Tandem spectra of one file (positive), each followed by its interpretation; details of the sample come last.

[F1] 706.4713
53.982 5
57.070 5 C4H9+
66.088 5
71.086 11 C5H11+
73.029 100 C3H5O2+
79.912 5
85.101 10 C6H13+
89.060 28 C4H9O2+
121.065 10 C8H9O+
133.086 13 C6H13O3+
205.106 7 C9H17O5+
247.205 11 C17H27O+
258.803 6
291.231 21 C19H31O2+
445.321 7
467.501 6
501.237 6
609.069 6
Identity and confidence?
C36H68NO12+; most likely C36H64O12 as [M+NH4]+. No structure assigned. Estimated probability 0.91. Retention time: 429 s.
Ranked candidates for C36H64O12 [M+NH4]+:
  CCCCCCCCCc1ccc(OCCOCCOCCOCCOCCOCCOCCOCCOCCOCCOC=O)cc1 (in silico): 15%
  CCCCCCCCCc1ccc(OCCOCCOCCOCCOCCOCCOCCOCCOCCOCC(=O)OC)cc1: 8%
  CCCCCCCCCc1ccc(OCCOCCOCCOCCOCCOCCOCCOCCOCCOCCC(=O)O)cc1: 7%
  other: 70%

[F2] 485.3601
123.042 19 C5H8NaO2+
140.815 4
146.869 4
176.210 4
187.037 5 C9H8NaO3+
188.040 6
193.120 100 C10H18NaO2+
311.237 4
367.297 27 C24H40NaO+ loss of C5H10O3
368.305 58 C24H41NaO+•
439.845 8
467.349 78 C29H48NaO3+ loss of H2O
468.349 8
485.362 46 precursor
What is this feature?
C29H50NaO4+; most likely C29H50O4 as [M+Na]+. No structure assigned. Another ion of the same compound would help confirm this. Estimated probability 0.83. Retention time: 470 s.

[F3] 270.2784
57.070 9 C4H9+
71.086 12 C5H11+ loss of C12H25NO
103.877 5
118.019 5
158.154 31 C9H20NO+ loss of C8H16
203.940 5
270.278 100 precursor
What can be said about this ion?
C17H36NO+; most likely C17H35NO as [M+H]+. No structure assigned. Estimated probability 0.95. Retention time: 460 s.
Ranked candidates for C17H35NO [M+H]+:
  N,N-bis(2-ethylhexyl)formamide, CCCCC(CC)CN(C=O)CC(CC)CCCC: 28%
  N,N-dioctylformamide, CCCCCCCCN(C=O)CCCCCCCC: 6%
  N-octylnonanamide, CCCCCCCCNC(=O)CCCCCCCC: 4%
  other: 62%

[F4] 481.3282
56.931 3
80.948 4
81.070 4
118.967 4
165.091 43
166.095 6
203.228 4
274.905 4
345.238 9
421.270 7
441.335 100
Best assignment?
Unassigned. Retention time: 410 s.

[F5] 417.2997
69.070 9 C5H9+
81.070 11 C6H9+
95.085 12 C7H11+
109.101 10 C8H13+
149.096 12 C10H13O+
149.132 4
163.112 4
165.091 100 C10H13O2+
177.091 13 C11H13O2+
191.070 4
191.106 12 C12H15O2+
199.112 7 C14H15O+
203.106 8 C13H15O2+
205.122 16 C13H17O2+
219.138 4 C14H19O2+ loss of C12H22O2
371.295 6 C25H39O2+ loss of CH2O2
399.288 21 C26H39O3+ loss of H2O
417.300 11 precursor
Which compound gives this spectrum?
The ion is C26H41O4+. Estimated probability 1.00. Retention time: 414 s.

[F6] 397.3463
81.070 20 C6H9+
83.086 9 C6H11+
95.085 29 C7H11+
97.065 7 C6H9O+
109.101 35 C8H13+
111.080 26 C7H11O+
119.086 40 C9H11+
121.101 8 C9H13+
123.117 8 C9H15+
133.101 19 C10H13+
135.117 9 C10H15+
137.096 18 C9H13O+
145.101 8 C11H13+
147.117 10 C11H15+
171.116 24 C13H15+
289.253 8 C20H33O+ loss of C8H12
379.337 46 C28H43+ loss of H2O
397.347 100 precursor
Best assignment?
The ion is C28H45O+. Estimated probability 1.00. Retention time: 436 s.

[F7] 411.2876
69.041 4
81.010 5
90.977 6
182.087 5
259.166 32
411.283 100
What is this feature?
Not annotated. Retention time: 433 s.

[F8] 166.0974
59.061 7 C2H7N2+ loss of C6H5NO
83.061 19 C4H7N2+ loss of C4H5NO
84.044 4 C4H6NO+ loss of C4H6N2
84.960 10
107.060 11 C6H7N2+ loss of C2H5NO
115.964 4
116.972 4
120.081 3
123.091 4
124.087 100 C6H10N3+ loss of C2H2O
125.071 10 C6H9N2O+ loss of C2H3N
125.082 44
133.974 3
142.967 6
148.087 16 C8H10N3+ loss of H2O
149.071 5 C8H9N2O+ loss of NH3
149.082 7
166.097 61 precursor
What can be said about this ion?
C8H12N3O+; most likely C8H11N3O as [M+H]+. No structure assigned. Estimated probability 0.97. Retention time: 536 s.

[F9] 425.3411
62.063 5
81.070 10 C6H9+
90.977 8
95.086 5 C7H11+
107.086 6 C8H11+
109.101 8 C8H13+
126.046 6
135.116 7 C10H15+
149.096 100 C10H13O+
203.115 6
425.345 11 precursor
What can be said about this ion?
The ion is C29H45O2+. Estimated probability 1.00. Retention time: 403 s.

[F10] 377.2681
95.085 3
151.075 100 C9H11O2+
152.078 8
177.091 2
191.106 30 C12H15O2+ loss of C11H22O2
205.122 7 C13H17O2+ loss of C10H20O2
359.258 8 C23H35O3+ loss of H2O
377.264 11 precursor
Annotation?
The ion is C23H37O4+. Estimated probability 0.96. Retention time: 403 s.

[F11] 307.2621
57.070 4
69.070 4 C5H9+
71.086 4
81.070 9 C6H9+
83.085 4 C6H11+
93.070 4
95.085 4 C7H11+
109.101 3
121.102 8 C9H13+ loss of C11H22O2
135.080 12 C9H11O+ loss of C11H24O
135.117 3
149.096 13 C10H13O+ loss of C10H22O
153.091 5 C9H13O2+ loss of C11H22
163.111 3
177.127 11 C12H17O+ loss of C8H18O
289.252 100 C20H33O+ loss of H2O
290.256 11
307.262 63 precursor
Best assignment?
C20H35O2+; most likely C20H34O2 as [M+H]+. No structure assigned. Estimated probability 0.85. Retention time: 418 s.

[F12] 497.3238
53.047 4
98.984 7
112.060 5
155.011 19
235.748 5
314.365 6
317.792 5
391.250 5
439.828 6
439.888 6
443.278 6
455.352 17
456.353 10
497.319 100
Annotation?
Not annotated. Retention time: 453 s.

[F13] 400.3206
67.055 20
81.070 55 C6H9+
93.070 22 C7H9+
95.086 70 C7H11+
107.086 34 C8H11+
109.101 53 C8H13+
121.101 45 C9H13+
123.117 26 C9H15+
135.117 67 C10H15+
147.117 20 C11H15+
149.133 73 C11H17+
163.148 54 C12H19+
177.164 23 C13H21+
195.138 25 C12H19O2+
203.179 22 C15H23+ loss of C11H19NO2
323.273 48 C24H35+ loss of C2H7NO2
341.283 27 C24H37O+ loss of C2H5NO
359.295 100 C24H39O2+ loss of C2H3N
Best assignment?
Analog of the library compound (CC(CCC(=O)O)C1CCC2C3CCC4CC(NCC(=O)O)CCC4(C)C3CCC12C); mass difference -34.0055, -H2O2. Likely C26H41NO2, observed as [M+H]+. Likely change: H2O2 fewer. The scaffold is a hypothesis. Retention time: 400 s.

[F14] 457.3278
81.070 4
95.086 3
107.085 6 C8H11+
109.101 9 C8H13+
123.041 4
123.116 4
133.101 4
149.131 3
165.089 100 C8H14NaO2+
311.233 12
321.273 3
340.273 11 C22H37NaO+•
369.276 5 C23H38NaO2+ loss of C4H8O2
370.282 14 C23H39NaO2+•
398.303 3
439.315 21
440.321 5
457.327 41 precursor
Best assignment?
The ion is C27H46NaO4+. Class: Steroids and steroid derivatives. Another ion of the same compound would help confirm this. Estimated probability 0.97. Retention time: 426 s.

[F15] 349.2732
57.070 2 C4H9+
81.070 3 C6H9+
83.086 2 C6H11+
95.085 3 C7H11+
107.086 2 C8H11+
123.080 22 C8H11O+
133.101 2 C10H13+
170.155 2
179.143 51 C12H19O+ loss of C10H18O2
180.147 3
275.201 2 C18H27O2+ loss of C4H10O
293.210 16 C18H29O3+ loss of C4H8
322.014 2
328.091 2
331.264 2 C22H35O2+ loss of H2O
349.274 100 precursor
What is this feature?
The ion is C22H37O3+. Estimated probability 0.99. Retention time: 413 s.

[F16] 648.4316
57.070 8 C4H9+
71.086 21 C5H11+
85.101 6 C6H13+
87.044 50 C4H7O2+
89.060 20 C4H9O2+
103.039 100 C4H7O3+
121.065 7 C8H9O+
131.070 20 C6H11O3+
133.086 17 C6H13O3+
147.065 8 C6H11O4+
147.081 6 C10H11O+
165.092 6
175.097 9 C8H15O4+
185.857 4
247.205 21 C17H27O+
291.231 19 C19H31O2+
475.277 4
492.281 5 C23H42NO10+ loss of C10H20O
Which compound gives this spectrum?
C33H62NO11+; most likely C33H58O11 as [M+NH4]+. No structure assigned. Estimated probability 0.97. Retention time: 405 s.
Ranked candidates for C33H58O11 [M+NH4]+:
  CCCCCCCCCc1ccc(OCCOCCOCCOCCOCCOCCOCCOCCOCC(=O)O)cc1 (in silico): 11%
  CCC(C)CCC(CC)c1ccc(OCCOCCOCCOCCOCCOCCOCCOCCOCC(=O)O)cc1: 5%
  other: 84%

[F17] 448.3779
81.070 12 C6H9+
83.086 13 C6H11+
95.085 39 C7H11+
107.086 30 C8H11+
109.101 25 C8H13+
119.085 13 C9H11+
121.101 31 C9H13+
133.101 25 C10H13+
135.117 13 C10H15+
145.101 11 C11H13+
147.117 24 C11H15+
151.075 11 C9H11O2+
161.096 12 C11H13O+
219.211 29 C16H27+
273.221 13 C19H29O+ loss of C9H21NO2
395.331 40 C28H43O+ loss of 2 H2O + NH3
412.366 11
413.342 100 C28H45O2+ loss of H2O + NH3
Identity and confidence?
The ion is C28H50NO3+. Estimated probability 1.00. Retention time: 442 s.

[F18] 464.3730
71.086 7 C5H11+
81.070 8 C6H9+
89.060 13
95.086 7 C7H11+
121.101 13 C9H13+
135.116 7 C10H15+
147.116 6 C11H15+
149.096 25 C10H13O+
165.091 6 C10H13O2+
255.211 19 C19H27+
283.242 13
365.320 6 C27H41+ loss of CH9NO4
375.303 7 C28H39+ loss of H11NO4
383.331 14 C27H43O+ loss of CH7NO3
393.315 46 C28H41O+ loss of H9NO3
411.326 100 C28H43O2+ loss of 2 H2O + NH3
412.330 7
419.255 7
Best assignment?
C28H50NO4+; most likely C28H46O4 as [M+NH4]+. No structure assigned. Estimated probability 0.97. Retention time: 409 s.

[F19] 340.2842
60.045 36 C2H6NO+
69.070 12 C5H9+
79.054 5 C6H7+
81.070 6 C6H9+
83.086 11 C6H11+
95.085 11 C7H11+
109.101 8 C8H13+
111.117 7 C8H15+
123.117 6 C9H15+
133.101 5 C10H13+
135.895 6
142.159 11 C9H20N+ loss of C11H18O3
143.829 5
263.236 6 C18H31O+ loss of C2H7NO2
280.263 46 C18H34NO+ loss of C2H4O2
298.273 81 C18H36NO2+ loss of C2H2O
299.277 6
340.284 100 precursor
Annotation?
The ion is C20H38NO3+. Estimated probability 1.00. Retention time: 428 s.

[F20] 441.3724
69.070 7 C5H9+
81.070 11 C6H9+
93.069 6 C7H9+
95.085 9 C7H11+
97.101 6 C7H13+
107.085 9 C8H11+
109.101 27 C8H13+
121.101 9 C9H13+
123.117 11 C9H15+
135.117 10 C10H15+
143.106 7 C8H15O2+
147.116 6 C11H15+
149.096 100 C10H13O+
157.101 6 C12H13+
161.133 9 C12H17+
177.163 6 C13H21+
373.129 10
423.363 12 C30H47O+ loss of H2O
What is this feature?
The ion is C30H49O2+. Estimated probability 1.00. Retention time: 443 s.

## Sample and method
Species: Rattus norvegicus
Instrument: maXis
Study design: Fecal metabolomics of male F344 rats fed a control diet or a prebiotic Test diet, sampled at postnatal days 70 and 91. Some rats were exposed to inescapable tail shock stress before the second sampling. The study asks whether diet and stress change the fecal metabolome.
Material: feces
Method: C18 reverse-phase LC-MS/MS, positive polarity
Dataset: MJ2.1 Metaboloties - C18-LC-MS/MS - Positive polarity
